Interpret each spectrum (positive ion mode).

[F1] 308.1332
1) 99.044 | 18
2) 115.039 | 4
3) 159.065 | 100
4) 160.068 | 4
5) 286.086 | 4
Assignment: C12H22NO8+; most likely C12H18O8 as [M+NH4]+. No structure assigned. Estimated probability 0.95. Retention time: 227 s.
Assigned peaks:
- 99.044 C5H7O2+
- 159.065 C7H11O4+

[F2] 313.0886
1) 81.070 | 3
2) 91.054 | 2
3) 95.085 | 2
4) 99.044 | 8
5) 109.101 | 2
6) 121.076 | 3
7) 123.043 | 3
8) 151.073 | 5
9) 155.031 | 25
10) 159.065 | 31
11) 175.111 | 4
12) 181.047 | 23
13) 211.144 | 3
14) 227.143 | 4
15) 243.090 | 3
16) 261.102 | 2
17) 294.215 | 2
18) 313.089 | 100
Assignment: C12H18NaO8+; most likely C12H18O8 as [M+Na]+. No structure assigned. Estimated probability 0.93. Retention time: 228 s.
Candidates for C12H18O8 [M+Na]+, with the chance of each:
- COC(=O)CCC(=O)OCCOC(=O)CCC(=O)OC, p=9%
- 5-[2-(4-carboxybutanoyloxy)ethoxy]-5-oxopentanoic acid, O=C(O)CCCC(=O)OCCOC(=O)CCCC(=O)O, p=4%
- other, p=87%
Assigned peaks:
- 81.070 C6H9+
- 91.054 C7H7+
- 95.085 C7H11+
- 99.044 C5H7O2+
- 109.101 C8H13+
- 123.043 C7H7O2+
- 151.073 C7H12NaO2+
- 155.031 C5H8NaO4+
- 159.065 C7H11O4+
- 181.047 C7H10NaO4+
- 313.089 C12H18NaO8+ (precursor)

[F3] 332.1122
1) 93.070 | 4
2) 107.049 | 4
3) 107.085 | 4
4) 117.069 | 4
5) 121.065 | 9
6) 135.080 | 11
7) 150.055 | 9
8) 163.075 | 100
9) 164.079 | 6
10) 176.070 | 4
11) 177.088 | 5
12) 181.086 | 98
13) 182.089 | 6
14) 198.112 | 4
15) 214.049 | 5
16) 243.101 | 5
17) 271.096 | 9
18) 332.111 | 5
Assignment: Best ion formula, uncertain: C17H18NO6+. Estimated probability 0.77. Retention time: 231 s.
Assigned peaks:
- 93.070 C7H9+
- 107.049 C7H7O+
- 121.065 C8H9O+
- 135.080 C9H11O+
- 150.055 C8H8NO2+
- 163.075 C10H11O2+
- 176.070 C10H10NO2+
- 181.086 C10H13O3+
- 214.049 C12H8NO3+
- 243.101 C15H15O3+
- 271.096 C16H15O4+
- 332.111 C17H18NO6+ (precursor)

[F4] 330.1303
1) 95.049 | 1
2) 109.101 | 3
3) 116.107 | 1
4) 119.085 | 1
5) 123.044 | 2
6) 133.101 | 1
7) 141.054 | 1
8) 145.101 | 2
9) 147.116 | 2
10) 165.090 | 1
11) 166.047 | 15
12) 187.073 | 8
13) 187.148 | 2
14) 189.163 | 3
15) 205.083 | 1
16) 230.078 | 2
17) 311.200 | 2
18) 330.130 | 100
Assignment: C16H21NNaO5+; most likely C16H21NO5 as [M+Na]+. No structure assigned. Estimated probability 0.93. Retention time: 235 s.
Assigned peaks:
- 95.049 C6H7O+
- 109.101 C8H13+
- 116.107 C6H14NO+
- 119.085 C9H11+
- 123.044 C7H7O2+
- 133.101 C10H13+
- 141.054 C7H9O3+
- 145.101 C11H13+
- 147.116 C11H15+
- 165.090 C10H13O2+
- 166.047 C6H9NNaO3+
- 187.073 C10H12NaO2+
- 187.148 C14H19+
- 189.163 C14H21+
- 205.083 C10H14NaO3+
- 230.078 C11H13NNaO3+
- 330.130 C16H21NNaO5+ (precursor)

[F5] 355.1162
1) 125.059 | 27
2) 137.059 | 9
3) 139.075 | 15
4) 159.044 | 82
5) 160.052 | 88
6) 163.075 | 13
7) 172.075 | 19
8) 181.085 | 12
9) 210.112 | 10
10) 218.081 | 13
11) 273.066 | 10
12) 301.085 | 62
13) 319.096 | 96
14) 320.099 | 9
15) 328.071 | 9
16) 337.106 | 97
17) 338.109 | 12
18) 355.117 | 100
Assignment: Ion formula C20H19O6+; adduct and structure open. Estimated probability 0.94. Retention time: 241 s.
Assigned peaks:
- 125.059 C7H9O2+
- 137.059 C8H9O2+
- 139.075 C8H11O2+
- 159.044 C10H7O2+
- 160.052 C10H8O2+•
- 163.075 C10H11O2+
- 181.085 C10H13O3+
- 301.085 C20H13O3+
- 319.096 C20H15O4+
- 337.106 C20H17O5+
- 355.117 C20H19O6+ (precursor)

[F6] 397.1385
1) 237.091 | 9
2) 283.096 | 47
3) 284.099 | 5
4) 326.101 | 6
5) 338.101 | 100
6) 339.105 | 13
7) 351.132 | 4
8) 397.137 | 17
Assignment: Best ion formula, uncertain: C21H21N2O6+. Estimated probability 0.69. Retention time: 254 s.
Assigned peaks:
- 237.091 C16H13O2+
- 283.096 C17H15O4+
- 326.101 C18H16NO5+
- 338.101 C19H16NO5+
- 351.132 C20H19N2O4+
- 397.137 C21H21N2O6+ (precursor)

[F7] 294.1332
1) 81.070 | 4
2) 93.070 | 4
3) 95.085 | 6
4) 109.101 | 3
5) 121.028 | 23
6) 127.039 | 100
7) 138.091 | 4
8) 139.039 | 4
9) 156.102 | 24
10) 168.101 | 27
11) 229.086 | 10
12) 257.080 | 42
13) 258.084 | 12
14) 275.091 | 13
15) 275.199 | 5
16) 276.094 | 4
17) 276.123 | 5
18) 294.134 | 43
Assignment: C15H20NO5+; most likely C15H19NO5 as [M+H]+. No structure assigned. Estimated probability 0.93. Retention time: 254 s.
Assigned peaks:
- 95.085 C7H11+
- 121.028 C7H5O2+
- 127.039 C6H7O3+
- 138.091 C8H12NO+
- 139.039 C7H7O3+
- 156.102 C8H14NO2+
- 168.101 C9H14NO2+
- 229.086 C14H13O3+
- 276.123 C15H18NO4+
- 294.134 C15H20NO5+ (precursor)

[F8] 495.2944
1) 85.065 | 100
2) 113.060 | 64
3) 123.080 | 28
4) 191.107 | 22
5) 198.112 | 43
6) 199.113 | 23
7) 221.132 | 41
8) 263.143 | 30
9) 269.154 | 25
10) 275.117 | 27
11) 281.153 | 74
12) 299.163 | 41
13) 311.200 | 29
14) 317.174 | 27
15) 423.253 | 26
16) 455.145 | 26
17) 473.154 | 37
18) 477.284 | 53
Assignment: C27H43O8+; most likely C27H42O8 as [M+H]+. No structure assigned. Estimated probability 0.90. Retention time: 257 s.
Assigned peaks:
- 85.065 C5H9O+
- 113.060 C6H9O2+
- 123.080 C8H11O+
- 191.107 C12H15O2+
- 221.132 C17H17+
- 263.143 C19H19O+
- 317.174 C19H25O4+
- 423.253 C27H35O4+
- 477.284 C27H41O7+

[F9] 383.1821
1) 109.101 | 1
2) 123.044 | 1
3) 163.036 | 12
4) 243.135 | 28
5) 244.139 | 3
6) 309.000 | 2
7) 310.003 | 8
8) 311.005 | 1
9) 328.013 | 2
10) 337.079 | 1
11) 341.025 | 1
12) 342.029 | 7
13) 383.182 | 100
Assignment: C21H28NaO5+; most likely C21H28O5 as [M+Na]+. No structure assigned. Estimated probability 0.99. Retention time: 281 s.
Assigned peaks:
- 163.036 C7H8NaO3+
- 243.135 C14H20NaO2+
- 383.182 C21H28NaO5+ (precursor)

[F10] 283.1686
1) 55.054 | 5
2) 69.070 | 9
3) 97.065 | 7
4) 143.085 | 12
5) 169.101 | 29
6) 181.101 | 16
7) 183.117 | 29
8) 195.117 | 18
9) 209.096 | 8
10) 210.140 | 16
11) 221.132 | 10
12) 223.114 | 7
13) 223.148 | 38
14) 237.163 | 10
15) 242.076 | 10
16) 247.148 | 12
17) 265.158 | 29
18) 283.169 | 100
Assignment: Ion formula C19H23O2+; adduct and structure open. Estimated probability 0.99. Retention time: 290 s.
Assigned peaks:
- 55.054 C4H7+
- 69.070 C5H9+
- 97.065 C6H9O+
- 143.085 C11H11+
- 169.101 C13H13+
- 181.101 C14H13+
- 183.117 C14H15+
- 195.117 C15H15+
- 209.096 C15H13O+
- 210.140 C16H18+•
- 221.132 C17H17+
- 223.148 C17H19+
- 237.163 C18H21+
- 247.148 C19H19+
- 265.158 C19H21O+
- 283.169 C19H23O2+ (precursor)

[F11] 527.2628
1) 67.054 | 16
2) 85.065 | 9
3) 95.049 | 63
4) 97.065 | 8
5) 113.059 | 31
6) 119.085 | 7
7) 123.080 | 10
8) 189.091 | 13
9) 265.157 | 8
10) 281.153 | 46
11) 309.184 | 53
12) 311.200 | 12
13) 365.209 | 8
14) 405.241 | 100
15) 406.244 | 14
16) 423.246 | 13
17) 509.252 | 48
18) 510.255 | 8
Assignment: Ion formula C30H39O8+; adduct and structure open. Estimated probability 0.94. Retention time: 330 s.
Assigned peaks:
- 67.054 C5H7+
- 85.065 C5H9O+
- 95.049 C6H7O+
- 97.065 C6H9O+
- 113.059 C6H9O2+
- 119.085 C9H11+
- 123.080 C8H11O+
- 189.091 C12H13O2+
- 265.157 C19H21O+
- 281.153 C19H21O2+
- 309.184 C21H25O2+
- 311.200 C21H27O2+
- 365.209 C24H29O3+
- 405.241 C27H33O3+
- 509.252 C30H37O7+

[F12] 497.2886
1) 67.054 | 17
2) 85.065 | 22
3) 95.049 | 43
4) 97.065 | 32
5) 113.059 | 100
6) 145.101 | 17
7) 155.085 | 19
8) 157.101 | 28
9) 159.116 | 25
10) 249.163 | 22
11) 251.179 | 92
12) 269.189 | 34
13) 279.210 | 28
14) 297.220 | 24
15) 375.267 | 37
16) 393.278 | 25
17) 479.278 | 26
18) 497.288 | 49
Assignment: Ion formula C30H41O6+; adduct and structure open. Likely class: Steroids and steroid derivatives. Estimated probability 0.98. Retention time: 340 s.
Assigned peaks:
- 67.054 C5H7+
- 85.065 C5H9O+
- 95.049 C6H7O+
- 97.065 C6H9O+
- 113.059 C6H9O2+
- 145.101 C11H13+
- 155.085 C12H11+
- 157.101 C12H13+
- 159.116 C12H15+
- 249.163 C19H21+
- 251.179 C19H23+
- 269.189 C19H25O+
- 279.210 C21H27+
- 297.220 C21H29O+
- 375.267 C27H35O+
- 393.278 C27H37O2+
- 479.278 C30H39O5+
- 497.288 C30H41O6+ (precursor)

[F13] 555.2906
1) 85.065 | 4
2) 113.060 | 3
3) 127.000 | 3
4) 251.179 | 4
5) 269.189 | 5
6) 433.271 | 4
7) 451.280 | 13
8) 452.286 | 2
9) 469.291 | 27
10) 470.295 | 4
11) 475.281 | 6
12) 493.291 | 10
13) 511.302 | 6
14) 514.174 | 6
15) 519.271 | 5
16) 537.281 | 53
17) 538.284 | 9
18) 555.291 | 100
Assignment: C30H44NaO8+; most likely C30H44O8 as [M+Na]+. No structure assigned. Estimated probability 0.98. Retention time: 341 s.
Assigned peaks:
- 85.065 C5H9O+
- 113.060 C6H9O2+
- 127.000 C3H4NaO4+
- 251.179 C19H23+
- 269.189 C19H25O+
- 433.271 C27H38NaO3+
- 451.280 C27H40NaO4+
- 469.291 C27H42NaO5+
- 475.281 C29H40NaO4+
- 493.291 C29H42NaO5+
- 511.302 C29H44NaO6+
- 537.281 C30H42NaO7+
- 555.291 C30H44NaO8+ (precursor)

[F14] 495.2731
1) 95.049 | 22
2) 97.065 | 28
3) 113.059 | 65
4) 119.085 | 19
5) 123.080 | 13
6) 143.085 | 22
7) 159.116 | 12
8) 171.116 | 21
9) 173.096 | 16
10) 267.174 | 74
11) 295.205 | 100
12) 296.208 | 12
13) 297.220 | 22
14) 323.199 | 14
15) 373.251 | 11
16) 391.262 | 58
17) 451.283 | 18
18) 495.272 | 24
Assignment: Ion formula C30H39O6+; adduct and structure open. This ion alone may not settle the call. Estimated probability 0.93. Retention time: 348 s.
Assigned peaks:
- 95.049 C6H7O+
- 97.065 C6H9O+
- 113.059 C6H9O2+
- 119.085 C9H11+
- 123.080 C8H11O+
- 143.085 C11H11+
- 159.116 C12H15+
- 171.116 C13H15+
- 173.096 C12H13O+
- 267.174 C19H23O+
- 295.205 C21H27O+
- 297.220 C21H29O+
- 323.199 C22H27O2+
- 373.251 C27H33O+
- 391.262 C27H35O2+
- 451.283 C29H39O4+
- 495.272 C30H39O6+ (precursor)

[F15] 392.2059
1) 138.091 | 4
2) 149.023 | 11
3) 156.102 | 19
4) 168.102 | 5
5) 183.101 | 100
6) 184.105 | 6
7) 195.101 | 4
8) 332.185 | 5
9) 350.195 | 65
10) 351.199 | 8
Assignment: Ion formula C21H30NO6+; adduct and structure open. Estimated probability 0.94. Retention time: 376 s.
Assigned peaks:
- 138.091 C8H12NO+
- 149.023 C8H5O3+
- 156.102 C8H14NO2+
- 168.102 C9H14NO2+
- 183.101 C10H15O3+
- 332.185 C19H26NO4+
- 350.195 C19H28NO5+

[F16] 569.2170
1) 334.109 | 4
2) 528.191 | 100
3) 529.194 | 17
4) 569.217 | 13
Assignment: Not annotated. Retention time: 384 s.

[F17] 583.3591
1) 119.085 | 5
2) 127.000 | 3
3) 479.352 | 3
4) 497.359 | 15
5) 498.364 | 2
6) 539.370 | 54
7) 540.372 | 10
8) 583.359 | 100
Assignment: C33H52NaO7+; most likely C33H52O7 as [M+Na]+. No structure assigned. Estimated probability 0.93. Retention time: 389 s.
Assigned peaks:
- 119.085 C9H11+
- 127.000 C3H4NaO4+
- 479.352 C32H47O3+
- 497.359 C30H50NaO4+
- 539.370 C32H52NaO5+
- 583.359 C33H52NaO7+ (precursor)

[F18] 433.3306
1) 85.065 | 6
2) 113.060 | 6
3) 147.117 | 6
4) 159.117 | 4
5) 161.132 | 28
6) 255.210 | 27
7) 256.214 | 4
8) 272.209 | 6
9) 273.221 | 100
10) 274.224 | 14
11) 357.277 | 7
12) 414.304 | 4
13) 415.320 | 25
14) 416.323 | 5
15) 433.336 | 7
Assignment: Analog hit: Tigogenin | CC1CCC2(OC1)OC1CC3C4CCC5CC(O)CCC5(C)C4CCC3(C)C1C2C | [M+H]+ | delta +15.9949 | +O. Formula C27H44O4, [M+H]+. The link is tentative. Retention time: 391 s.
Assigned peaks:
- 85.065 C5H9O+
- 147.117 C11H15+
- 159.117 C12H15+
- 161.132 C12H17+
- 255.210 C19H27+
- 273.221 C19H29O+

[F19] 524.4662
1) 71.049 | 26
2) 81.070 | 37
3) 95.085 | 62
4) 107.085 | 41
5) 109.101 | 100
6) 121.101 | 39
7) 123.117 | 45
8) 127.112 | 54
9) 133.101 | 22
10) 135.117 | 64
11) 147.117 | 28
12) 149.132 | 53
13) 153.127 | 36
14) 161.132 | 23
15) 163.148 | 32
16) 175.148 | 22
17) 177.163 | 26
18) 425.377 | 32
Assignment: Best ion formula, uncertain: C32H62NO4+. Estimated probability 0.63. Retention time: 441 s.
Assigned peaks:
- 71.049 C4H7O+
- 81.070 C6H9+
- 95.085 C7H11+
- 107.085 C8H11+
- 109.101 C8H13+
- 123.117 C9H15+
- 127.112 C8H15O+
- 133.101 C10H13+
- 135.117 C10H15+
- 147.117 C11H15+
- 149.132 C11H17+
- 153.127 C10H17O+
- 161.132 C12H17+
- 163.148 C12H19+
- 175.148 C13H19+
- 177.163 C13H21+
- 425.377 C30H49O+

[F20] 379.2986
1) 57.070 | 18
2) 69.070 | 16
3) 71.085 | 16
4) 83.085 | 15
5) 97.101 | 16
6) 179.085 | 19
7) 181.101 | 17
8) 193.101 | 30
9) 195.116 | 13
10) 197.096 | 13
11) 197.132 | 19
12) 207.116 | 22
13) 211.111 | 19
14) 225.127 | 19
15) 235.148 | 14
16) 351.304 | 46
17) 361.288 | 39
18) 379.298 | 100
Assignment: Ion formula C27H39O+; adduct and structure open. Estimated probability 0.92. Retention time: 442 s.
Assigned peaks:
- 57.070 C4H9+
- 69.070 C5H9+
- 71.085 C5H11+
- 83.085 C6H11+
- 97.101 C7H13+
- 179.085 C14H11+
- 181.101 C14H13+
- 193.101 C15H13+
- 195.116 C15H15+
- 197.096 C14H13O+
- 197.132 C15H17+
- 207.116 C16H15+
- 211.111 C15H15O+
- 225.127 C16H17O+
- 235.148 C18H19+
- 351.304 C26H39+
- 361.288 C27H37+
- 379.298 C27H39O+ (precursor)

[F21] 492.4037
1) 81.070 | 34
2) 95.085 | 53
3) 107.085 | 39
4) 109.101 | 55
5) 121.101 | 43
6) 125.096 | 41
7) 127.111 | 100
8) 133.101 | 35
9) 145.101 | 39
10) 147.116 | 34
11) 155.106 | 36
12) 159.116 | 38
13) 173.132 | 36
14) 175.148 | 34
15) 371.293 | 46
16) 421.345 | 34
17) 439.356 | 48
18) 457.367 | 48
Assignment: C30H54NO4+; most likely C30H50O4 as [M+NH4]+. No structure assigned. Estimated probability 0.93. Retention time: 469 s.
Assigned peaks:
- 81.070 C6H9+
- 95.085 C7H11+
- 107.085 C8H11+
- 109.101 C8H13+
- 125.096 C8H13O+
- 127.111 C8H15O+
- 133.101 C10H13+
- 145.101 C11H13+
- 147.116 C11H15+
- 155.106 C9H15O2+
- 159.116 C12H15+
- 173.132 C13H17+
- 175.148 C13H19+
- 421.345 C30H45O+
- 439.356 C30H47O2+
- 457.367 C30H49O3+

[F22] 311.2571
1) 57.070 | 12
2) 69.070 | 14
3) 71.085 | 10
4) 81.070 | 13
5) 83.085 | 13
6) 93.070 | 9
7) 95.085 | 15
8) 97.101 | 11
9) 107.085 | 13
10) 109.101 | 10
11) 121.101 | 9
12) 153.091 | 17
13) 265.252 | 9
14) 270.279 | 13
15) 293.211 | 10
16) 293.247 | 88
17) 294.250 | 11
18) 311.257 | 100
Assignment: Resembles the [M+H-H2O]+ spectrum of FA 18:1 (m/z 265.2526); the precursor differs by +CH2O2. That gives C19H35O3+. The formula is firmer than the structure. Retention time: 486 s.
Assigned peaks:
- 57.070 C4H9+
- 69.070 C5H9+
- 71.085 C5H11+
- 81.070 C6H9+
- 83.085 C6H11+
- 93.070 C7H9+
- 95.085 C7H11+
- 97.101 C7H13+
- 107.085 C8H11+
- 109.101 C8H13+
- 153.091 C9H13O2+
- 265.252 C18H33O+
- 293.247 C19H33O2+
- 311.257 C19H35O3+ (precursor)

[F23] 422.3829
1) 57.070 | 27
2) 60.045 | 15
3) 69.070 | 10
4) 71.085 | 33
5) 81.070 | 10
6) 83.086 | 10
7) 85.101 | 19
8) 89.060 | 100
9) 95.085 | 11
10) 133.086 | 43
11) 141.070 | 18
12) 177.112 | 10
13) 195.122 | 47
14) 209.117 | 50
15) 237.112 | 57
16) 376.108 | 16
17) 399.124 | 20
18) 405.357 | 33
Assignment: C23H52NO5+; most likely C23H48O5 as [M+NH4]+. No structure assigned. Estimated probability 0.97. Retention time: 511 s.
Candidates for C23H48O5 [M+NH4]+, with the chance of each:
- 2-[2-[2-(2-pentadecoxyethoxy)ethoxy]ethoxy]ethanol, CCCCCCCCCCCCCCCOCCOCCOCCOCCO, p=44%
- other, p=56%
Assigned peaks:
- 57.070 C4H9+
- 69.070 C5H9+
- 71.085 C5H11+
- 81.070 C6H9+
- 83.086 C6H11+
- 85.101 C6H13+
- 95.085 C7H11+
- 195.122 C8H19O5+
- 405.357 C23H49O5+

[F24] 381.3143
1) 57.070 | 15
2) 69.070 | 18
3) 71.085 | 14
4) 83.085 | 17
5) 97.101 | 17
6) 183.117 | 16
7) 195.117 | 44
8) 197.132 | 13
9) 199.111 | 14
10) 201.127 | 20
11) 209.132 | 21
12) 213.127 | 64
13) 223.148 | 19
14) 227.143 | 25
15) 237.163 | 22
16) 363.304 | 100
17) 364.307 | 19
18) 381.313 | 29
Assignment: Ion formula C27H41O+; adduct and structure open. Estimated probability 0.99. Retention time: 519 s.
Assigned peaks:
- 57.070 C4H9+
- 69.070 C5H9+
- 71.085 C5H11+
- 83.085 C6H11+
- 97.101 C7H13+
- 183.117 C14H15+
- 195.117 C15H15+
- 197.132 C15H17+
- 199.111 C14H15O+
- 201.127 C14H17O+
- 209.132 C16H17+
- 213.127 C15H17O+
- 223.148 C17H19+
- 227.143 C16H19O+
- 237.163 C18H21+
- 363.304 C27H39+
- 381.313 C27H41O+ (precursor)

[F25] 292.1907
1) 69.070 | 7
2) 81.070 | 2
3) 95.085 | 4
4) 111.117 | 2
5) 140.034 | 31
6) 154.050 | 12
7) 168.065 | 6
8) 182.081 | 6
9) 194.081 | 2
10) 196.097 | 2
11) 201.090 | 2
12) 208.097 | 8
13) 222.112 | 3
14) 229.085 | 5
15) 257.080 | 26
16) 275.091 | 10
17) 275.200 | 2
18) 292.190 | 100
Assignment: C17H26NO3+; most likely C17H25NO3 as [M+H]+. No structure assigned. Estimated probability 0.95. Retention time: 576 s.
Candidates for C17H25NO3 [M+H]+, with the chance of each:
- Fusaricide, CCC1Oc2ccn(O)c(=O)c2C2C(C)CC(C)CC12C, p=22%
- Chromenopyridin A, COn1ccc2c(c1=O)C1C(C)CC(C)CC1(C)C(C)O2, p=3%
- CCC1CC(C)CC2(C)C(C)Oc3ccn(O)c(=O)c3C12 (in silico), p=3%
- other, p=72%
Assigned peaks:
- 69.070 C5H9+
- 81.070 C6H9+
- 95.085 C7H11+
- 111.117 C8H15+
- 140.034 C6H6NO3+
- 154.050 C7H8NO3+
- 168.065 C8H10NO3+
- 182.081 C9H12NO3+
- 194.081 C10H12NO3+
- 196.097 C10H14NO3+
- 208.097 C11H14NO3+
- 222.112 C12H16NO3+
- 292.190 C17H26NO3+ (precursor)

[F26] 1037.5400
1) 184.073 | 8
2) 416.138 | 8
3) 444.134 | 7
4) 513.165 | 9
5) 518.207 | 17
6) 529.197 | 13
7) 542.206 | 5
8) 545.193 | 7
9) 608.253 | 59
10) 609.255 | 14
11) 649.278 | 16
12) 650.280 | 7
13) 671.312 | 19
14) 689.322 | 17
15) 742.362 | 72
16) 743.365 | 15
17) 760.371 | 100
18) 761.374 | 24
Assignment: No annotation. Retention time: 594 s.

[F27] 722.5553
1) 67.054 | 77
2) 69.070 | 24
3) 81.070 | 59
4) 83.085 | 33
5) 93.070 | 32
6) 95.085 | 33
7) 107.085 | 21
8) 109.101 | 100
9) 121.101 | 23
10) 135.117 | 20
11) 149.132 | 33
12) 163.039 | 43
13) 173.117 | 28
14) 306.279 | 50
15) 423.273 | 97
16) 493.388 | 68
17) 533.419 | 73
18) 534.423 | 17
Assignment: Ion formula C42H76NO8+; adduct and structure open. Likely class: Glycerolipids. Estimated probability 0.93. Retention time: 610 s.
Assigned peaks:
- 67.054 C5H7+
- 69.070 C5H9+
- 81.070 C6H9+
- 83.085 C6H11+
- 93.070 C7H9+
- 95.085 C7H11+
- 107.085 C8H11+
- 109.101 C8H13+
- 135.117 C10H15+
- 149.132 C11H17+
- 163.039 C9H7O3+
- 173.117 C9H17O3+
- 306.279 C20H36NO+
- 423.273 C24H39O6+
- 493.388 C30H53O5+
- 533.419 C33H57O5+

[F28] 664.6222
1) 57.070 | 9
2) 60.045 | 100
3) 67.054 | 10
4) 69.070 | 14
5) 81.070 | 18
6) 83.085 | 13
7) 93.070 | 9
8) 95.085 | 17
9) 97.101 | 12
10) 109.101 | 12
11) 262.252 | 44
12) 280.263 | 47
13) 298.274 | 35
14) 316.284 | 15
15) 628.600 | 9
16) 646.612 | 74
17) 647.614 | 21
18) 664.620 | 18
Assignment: Ion formula C42H82NO4+; adduct and structure open. Estimated probability 0.92. Retention time: 611 s.
Assigned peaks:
- 57.070 C4H9+
- 60.045 C2H6NO+
- 67.054 C5H7+
- 69.070 C5H9+
- 81.070 C6H9+
- 83.085 C6H11+
- 93.070 C7H9+
- 95.085 C7H11+
- 97.101 C7H13+
- 109.101 C8H13+
- 262.252 C18H32N+
- 280.263 C18H34NO+
- 298.274 C18H36NO2+
- 316.284 C18H38NO3+
- 628.600 C42H78NO2+
- 646.612 C42H80NO3+
- 664.620 C42H82NO4+ (precursor)

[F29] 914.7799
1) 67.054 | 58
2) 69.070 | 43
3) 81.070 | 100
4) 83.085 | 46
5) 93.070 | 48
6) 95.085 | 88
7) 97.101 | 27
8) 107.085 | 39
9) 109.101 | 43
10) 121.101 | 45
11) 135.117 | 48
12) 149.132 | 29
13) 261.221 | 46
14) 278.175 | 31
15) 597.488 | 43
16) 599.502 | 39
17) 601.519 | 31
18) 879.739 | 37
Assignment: Ion formula C57H104NO7+; adduct and structure open. Likely class: Glycerolipids. Estimated probability 0.96. Retention time: 691 s.
Assigned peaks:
- 67.054 C5H7+
- 69.070 C5H9+
- 81.070 C6H9+
- 83.085 C6H11+
- 93.070 C7H9+
- 95.085 C7H11+
- 97.101 C7H13+
- 107.085 C8H11+
- 109.101 C8H13+
- 135.117 C10H15+
- 149.132 C11H17+
- 261.221 C18H29O+
- 278.175 C16H24NO3+
- 597.488 C39H65O4+
- 599.502 C39H67O4+
- 601.519 C39H69O4+
- 879.739 C57H99O6+

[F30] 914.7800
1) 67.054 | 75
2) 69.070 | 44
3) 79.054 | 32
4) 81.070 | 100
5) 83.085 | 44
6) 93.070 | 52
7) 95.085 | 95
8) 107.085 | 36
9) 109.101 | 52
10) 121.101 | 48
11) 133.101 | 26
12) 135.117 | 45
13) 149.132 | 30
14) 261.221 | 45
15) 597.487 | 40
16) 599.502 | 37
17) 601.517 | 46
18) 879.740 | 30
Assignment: Ion formula C57H104NO7+; adduct and structure open. Likely class: Glycerolipids. Estimated probability 0.96. Retention time: 713 s.
Assigned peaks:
- 67.054 C5H7+
- 69.070 C5H9+
- 79.054 C6H7+
- 81.070 C6H9+
- 83.085 C6H11+
- 93.070 C7H9+
- 95.085 C7H11+
- 107.085 C8H11+
- 109.101 C8H13+
- 133.101 C10H13+
- 135.117 C10H15+
- 149.132 C11H17+
- 261.221 C18H29O+
- 597.487 C39H65O4+
- 599.502 C39H67O4+
- 601.517 C39H69O4+
- 879.740 C57H99O6+

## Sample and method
Organism: Alternaria
Instrument: Q Exactive
Study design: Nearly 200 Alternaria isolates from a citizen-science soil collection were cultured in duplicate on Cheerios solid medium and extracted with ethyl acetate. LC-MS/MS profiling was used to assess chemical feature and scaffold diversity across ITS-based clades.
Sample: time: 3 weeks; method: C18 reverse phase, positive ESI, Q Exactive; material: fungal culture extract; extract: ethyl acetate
Project: Chemical and Genetic Fungal Diversity
Accession: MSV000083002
